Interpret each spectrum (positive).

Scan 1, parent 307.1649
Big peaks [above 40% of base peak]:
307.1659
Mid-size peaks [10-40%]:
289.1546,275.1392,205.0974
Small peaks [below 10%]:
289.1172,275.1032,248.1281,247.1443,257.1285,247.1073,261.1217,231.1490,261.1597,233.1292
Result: Ion formula C16H23N2O4+; adduct and structure open. Retention time: 3.9 min.
Fragment ions: 307.1659: C16H23N2O4+ precursor; 289.1546: C16H21N2O3+ loss of H2O; 275.1392: C15H19N2O3+ loss of CH4O; 261.1597: C15H21N2O2+ loss of CH2O2; 257.1285: C15H17N2O2+ loss of CH6O2; 248.1281: C14H18NO3+ loss of C2H5NO; 247.1443: C14H19N2O2+ loss of C2H4O2; 247.1073: C13H15N2O3+ loss of C3H8O; 233.1292: C13H17N2O2+ loss of C3H6O2; 231.1490: C14H19N2O+ loss of C2H4O3; 205.0974: C11H13N2O2+

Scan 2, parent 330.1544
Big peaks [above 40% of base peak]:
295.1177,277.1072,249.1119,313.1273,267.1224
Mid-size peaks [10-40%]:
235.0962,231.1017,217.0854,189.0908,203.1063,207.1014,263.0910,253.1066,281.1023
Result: Likely formula C15H20O7 ([M+NH4]+, ion C15H24NO7+). Retention time: 4.3 min.
Fragment ions: 295.1177: C15H19O6+ loss of H2O + NH3; 281.1023: C14H17O6+ loss of CH7NO; 277.1072: C15H17O5+ loss of 2 H2O + NH3; 267.1224: C14H19O5+ loss of CH5NO2; 263.0910: C14H15O5+ loss of CH9NO2; 249.1119: C14H17O4+ loss of CH7NO3; 235.0962: C13H15O4+ loss of C2H9NO3; 231.1017: C14H15O3+ loss of CH9NO4; 207.1014: C12H15O3+; 203.1063: C13H15O2+; 189.0908: C12H13O2+

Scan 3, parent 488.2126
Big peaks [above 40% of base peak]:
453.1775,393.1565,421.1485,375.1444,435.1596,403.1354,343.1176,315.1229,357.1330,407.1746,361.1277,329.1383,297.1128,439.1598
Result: Likely formula C22H30O11 ([M+NH4]+, ion C22H34NO11+). Retention time: 5.6 min.
Fragment ions: 453.1775: C22H29O10+ loss of H2O + NH3; 439.1598: C21H27O10+ loss of CH7NO; 393.1565: C20H25O8+ loss of C2H9NO3; 375.1444: C20H23O7+; 343.1176: C19H19O6+; 329.1383: C19H21O5+

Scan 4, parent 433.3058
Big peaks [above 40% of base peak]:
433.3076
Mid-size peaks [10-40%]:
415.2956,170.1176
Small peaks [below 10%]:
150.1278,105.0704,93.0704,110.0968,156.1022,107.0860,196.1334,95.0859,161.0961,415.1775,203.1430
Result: Ion formula C25H41N2O4+; adduct and structure open. Retention time: 5.8 min.
Fragment ions: 433.3076: C25H41N2O4+ precursor; 415.2956: C25H39N2O3+ loss of H2O; 203.1430: C14H19O+; 196.1334: C11H18NO2+; 170.1176: C9H16NO2+; 161.0961: C11H13O+; 156.1022: C8H14NO2+; 150.1278: C10H16N+; 110.0968: C7H12N+; 107.0860: C8H11+; 105.0704: C8H9+; 95.0859: C7H11+; 93.0704: C7H9+

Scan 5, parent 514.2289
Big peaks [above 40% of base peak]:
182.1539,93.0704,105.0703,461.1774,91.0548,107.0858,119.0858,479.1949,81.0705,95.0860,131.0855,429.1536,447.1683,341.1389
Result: Ion formula C24H36NO11+; adduct and structure open. Retention time: 6.1 min.
Fragment ions: 182.1539: C11H20NO+; 131.0855: C10H11+; 119.0858: C9H11+; 107.0858: C8H11+; 105.0703: C8H9+; 95.0860: C7H11+; 93.0704: C7H9+; 91.0548: C7H7+; 81.0705: C6H9+

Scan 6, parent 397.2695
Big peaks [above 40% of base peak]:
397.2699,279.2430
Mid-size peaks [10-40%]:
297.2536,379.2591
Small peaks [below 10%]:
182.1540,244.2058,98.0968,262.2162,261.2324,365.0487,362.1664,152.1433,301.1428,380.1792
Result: Likely formula C21H36N2O5 ([M+H]+, ion C21H37N2O5+). Retention time: 6.1 min.
Fragment ions: 397.2699: C21H37N2O5+ precursor; 379.2591: C21H35N2O4+ loss of H2O; 297.2536: C17H33N2O2+; 279.2430: C17H31N2O+; 262.2162: C17H28NO+; 261.2324: C17H29N2+; 244.2058: C17H26N+; 182.1540: C11H20NO+; 98.0968: C6H12N+

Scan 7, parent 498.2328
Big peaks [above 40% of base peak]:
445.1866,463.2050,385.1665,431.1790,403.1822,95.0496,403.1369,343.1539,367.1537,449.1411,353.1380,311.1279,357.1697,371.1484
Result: Ion formula C24H36NO10+; adduct and structure open. Retention time: 6.4 min.
Fragment ions: 445.1866: C24H29O8+ loss of 2 H2O + NH3; 431.1790: C19H29NO10+•; 385.1665: C22H25O6+; 357.1697: C21H25O5+; 95.0496: C6H7O+

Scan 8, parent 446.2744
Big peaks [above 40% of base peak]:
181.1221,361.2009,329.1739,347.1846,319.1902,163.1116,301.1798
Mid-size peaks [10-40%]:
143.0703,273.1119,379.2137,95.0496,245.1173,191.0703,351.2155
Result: Likely formula C22H36O8 ([M+NH4]+, ion C22H40NO8+). Retention time: 6.7 min.
Fragment ions: 361.2009: C21H29O5+ loss of CH11NO3; 319.1902: C19H27O4+; 301.1798: C19H25O3+; 245.1173: C15H17O3+; 191.0703: C11H11O3+; 181.1221: C11H17O2+; 163.1116: C11H15O+; 143.0703: C7H11O3+; 95.0496: C6H7O+

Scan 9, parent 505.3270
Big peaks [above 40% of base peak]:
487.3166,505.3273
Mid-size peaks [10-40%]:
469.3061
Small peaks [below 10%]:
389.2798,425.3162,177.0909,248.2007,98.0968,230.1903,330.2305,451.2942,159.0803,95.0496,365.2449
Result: Ion formula C28H45N2O6+; adduct and structure open. Retention time: 7.3 min.
Fragment ions: 505.3273: C28H45N2O6+ precursor; 487.3166: C28H43N2O5+ loss of H2O; 469.3061: C28H41N2O4+ loss of 2 H2O; 425.3162: C27H41N2O2+ loss of CH4O4; 389.2798: C23H37N2O3+; 248.2007: C16H26NO+; 177.0909: C11H13O2+

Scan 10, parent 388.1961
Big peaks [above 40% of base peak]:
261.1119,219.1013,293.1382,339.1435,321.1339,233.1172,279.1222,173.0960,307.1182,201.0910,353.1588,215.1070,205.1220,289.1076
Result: Likely formula C18H26O8 ([M+NH4]+, ion C18H30NO8+). Retention time: 7.5 min.
Fragment ions: 321.1339: C17H21O6+ loss of CH9NO2; 307.1182: C16H19O6+ loss of C2H11NO2; 293.1382: C16H21O5+ loss of C2H9NO3; 289.1076: C16H17O5+ loss of C2H13NO3; 261.1119: C15H17O4+; 205.1220: C13H17O2+; 201.0910: C13H13O2+; 173.0960: C12H13O+

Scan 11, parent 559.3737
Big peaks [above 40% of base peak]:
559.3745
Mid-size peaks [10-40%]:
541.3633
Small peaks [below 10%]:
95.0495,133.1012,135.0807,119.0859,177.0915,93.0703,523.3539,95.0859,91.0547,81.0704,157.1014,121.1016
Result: Best ion formula, uncertain: C32H51N2O6+. Retention time: 8.1 min.
Fragment ions: 559.3745: C32H51N2O6+ precursor; 541.3633: C32H49N2O5+ loss of H2O; 523.3539: C32H47N2O4+ loss of 2 H2O; 177.0915: C11H13O2+; 157.1014: C12H13+; 135.0807: C9H11O+; 133.1012: C10H13+; 121.1016: C9H13+; 119.0859: C9H11+; 95.0859: C7H11+; 95.0495: C6H7O+; 93.0703: C7H9+; 91.0547: C7H7+; 81.0704: C6H9+

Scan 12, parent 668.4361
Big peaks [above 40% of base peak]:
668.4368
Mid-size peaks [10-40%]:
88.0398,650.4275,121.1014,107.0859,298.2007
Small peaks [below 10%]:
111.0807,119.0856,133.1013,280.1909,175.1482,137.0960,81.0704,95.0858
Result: Ion formula C36H62NO10+; adduct and structure open. Retention time: 8.3 min.
Fragment ions: 668.4368: C36H62NO10+ precursor; 650.4275: C36H60NO9+ loss of H2O; 280.1909: C16H26NO3+; 175.1482: C13H19+; 137.0960: C9H13O+; 133.1013: C10H13+; 121.1014: C9H13+; 119.0856: C9H11+; 111.0807: C7H11O+; 107.0859: C8H11+; 95.0858: C7H11+; 88.0398: C3H6NO2+; 81.0704: C6H9+

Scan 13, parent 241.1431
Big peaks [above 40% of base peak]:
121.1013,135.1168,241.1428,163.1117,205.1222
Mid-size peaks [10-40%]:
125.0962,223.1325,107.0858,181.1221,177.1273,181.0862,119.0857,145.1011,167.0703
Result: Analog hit: 12-hydroxyjasmonic acid | O=C(O)CC1CCC(=O)C1CC=CCCO | [M+H]+ | delta +14.0157 | +CH2. Formula C13H20O4, [M+H]+. The link is tentative. Retention time: 8.3 min.
Fragment ions: 241.1428: C13H21O4+ precursor; 223.1325: C13H19O3+ loss of H2O; 205.1222: C13H17O2+ loss of 2 H2O; 181.1221: C11H17O2+ loss of C2H4O2; 181.0862: C10H13O3+ loss of C3H8O; 177.1273: C12H17O+ loss of CH2O2 + H2O; 167.0703: C9H11O3+ loss of C4H10O; 163.1117: C11H15O+ loss of C2H6O3; 145.1011: C11H13+ loss of C2H8O4; 135.1168: C10H15+; 121.1013: C9H13+; 119.0857: C9H11+; 107.0858: C8H11+

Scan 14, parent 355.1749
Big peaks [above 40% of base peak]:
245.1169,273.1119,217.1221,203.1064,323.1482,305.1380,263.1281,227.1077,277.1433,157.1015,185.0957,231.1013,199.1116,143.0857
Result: Likely formula C18H26O7 ([M+H]+, ion C18H27O7+). Retention time: 8.5 min.
Fragment ions: 277.1433: C16H21O4+ loss of C2H6O3; 273.1119: C16H17O4+ loss of C2H10O3; 263.1281: C15H19O4+ loss of C3H8O3; 245.1169: C15H17O3+; 227.1077: C15H15O2+; 217.1221: C14H17O2+; 203.1064: C13H15O2+; 185.0957: C13H13O+; 157.1015: C12H13+; 143.0857: C11H11+

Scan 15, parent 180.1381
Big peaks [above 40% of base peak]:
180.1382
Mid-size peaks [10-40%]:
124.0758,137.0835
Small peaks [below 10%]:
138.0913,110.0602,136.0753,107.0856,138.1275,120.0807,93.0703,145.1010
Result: Ion formula C11H18NO+; adduct and structure open. Retention time: 8.7 min.
Fragment ions: 180.1382: C11H18NO+ precursor; 138.0913: C8H12NO+ loss of C3H6; 137.0835: C8H11NO+•; 136.0753: C8H10NO+ loss of C3H8; 124.0758: C7H10NO+ loss of C4H8; 110.0602: C6H8NO+ loss of C5H10

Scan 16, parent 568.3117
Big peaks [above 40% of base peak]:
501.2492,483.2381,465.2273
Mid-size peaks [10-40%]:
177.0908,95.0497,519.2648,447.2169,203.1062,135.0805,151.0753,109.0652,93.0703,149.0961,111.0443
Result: Likely formula C29H42O10 ([M+NH4]+, ion C29H46NO10+). Retention time: 8.8 min.
Fragment ions: 501.2492: C28H37O8+ loss of CH9NO2; 483.2381: C28H35O7+ loss of CH11NO3; 465.2273: C28H33O6+; 203.1062: C13H15O2+; 177.0908: C11H13O2+; 151.0753: C9H11O2+; 149.0961: C10H13O+; 135.0805: C9H11O+; 111.0443: C6H7O2+; 109.0652: C7H9O+; 95.0497: C6H7O+; 93.0703: C7H9+

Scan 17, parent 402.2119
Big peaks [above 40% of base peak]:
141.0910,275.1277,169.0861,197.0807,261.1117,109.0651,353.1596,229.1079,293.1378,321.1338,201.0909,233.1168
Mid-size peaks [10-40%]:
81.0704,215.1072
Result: Likely formula C19H28O8 ([M+NH4]+, ion C19H32NO8+). Retention time: 9.2 min.
Fragment ions: 353.1596: C18H25O7+ loss of CH7NO; 321.1338: C17H21O6+ loss of C2H11NO2; 275.1277: C16H19O4+; 229.1079: C11H17O5+; 215.1072: C14H15O2+; 201.0909: C13H13O2+; 197.0807: C10H13O4+; 169.0861: C9H13O3+; 141.0910: C8H13O2+; 109.0651: C7H9O+; 81.0704: C6H9+

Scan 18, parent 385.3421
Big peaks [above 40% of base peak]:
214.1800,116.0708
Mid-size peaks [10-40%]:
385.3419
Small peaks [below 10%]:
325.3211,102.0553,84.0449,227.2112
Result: Likely formula C22H44N2O3 ([M+H]+, ion C22H45N2O3+). Retention time: 9.4 min.
Fragment ions: 385.3419: C22H45N2O3+ precursor; 325.3211: C20H41N2O+ loss of C2H4O2; 214.1800: C12H24NO2+; 116.0708: C5H10NO2+

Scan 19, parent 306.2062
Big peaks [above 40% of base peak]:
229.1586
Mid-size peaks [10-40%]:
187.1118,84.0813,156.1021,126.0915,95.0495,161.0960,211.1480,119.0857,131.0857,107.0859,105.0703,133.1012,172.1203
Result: Ion formula C18H28NO3+; adduct and structure open. Retention time: 9.5 min.
Fragment ions: 229.1586: C16H21O+ loss of C2H7NO2; 211.1480: C16H19+ loss of C2H9NO3; 187.1118: C13H15O+; 161.0960: C11H13O+; 156.1021: C8H14NO2+; 133.1012: C10H13+; 131.0857: C10H11+; 126.0915: C7H12NO+; 119.0857: C9H11+; 107.0859: C8H11+; 105.0703: C8H9+; 95.0495: C6H7O+; 84.0813: C5H10N+

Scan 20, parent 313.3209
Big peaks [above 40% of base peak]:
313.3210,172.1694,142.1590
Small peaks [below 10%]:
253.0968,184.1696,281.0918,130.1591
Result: Likely formula C19H40N2O ([M+H]+, ion C19H41N2O+). Retention time: 9.5 min.
Chance of each structure for C19H40N2O [M+H]+: CCCCCCCCNCCC(=O)NCCCCCCCC (in silico) 10%; something else 90%
Fragment ions: 313.3210: C19H41N2O+ precursor; 172.1694: C10H22NO+; 142.1590: C9H20N+

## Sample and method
Source given for the study: environmental samples
MS platform: Q Exactive
Material: seawater dissolved organic matter
Setting: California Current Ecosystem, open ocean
Extract: solid-phase extraction, PPL cartridge
Title: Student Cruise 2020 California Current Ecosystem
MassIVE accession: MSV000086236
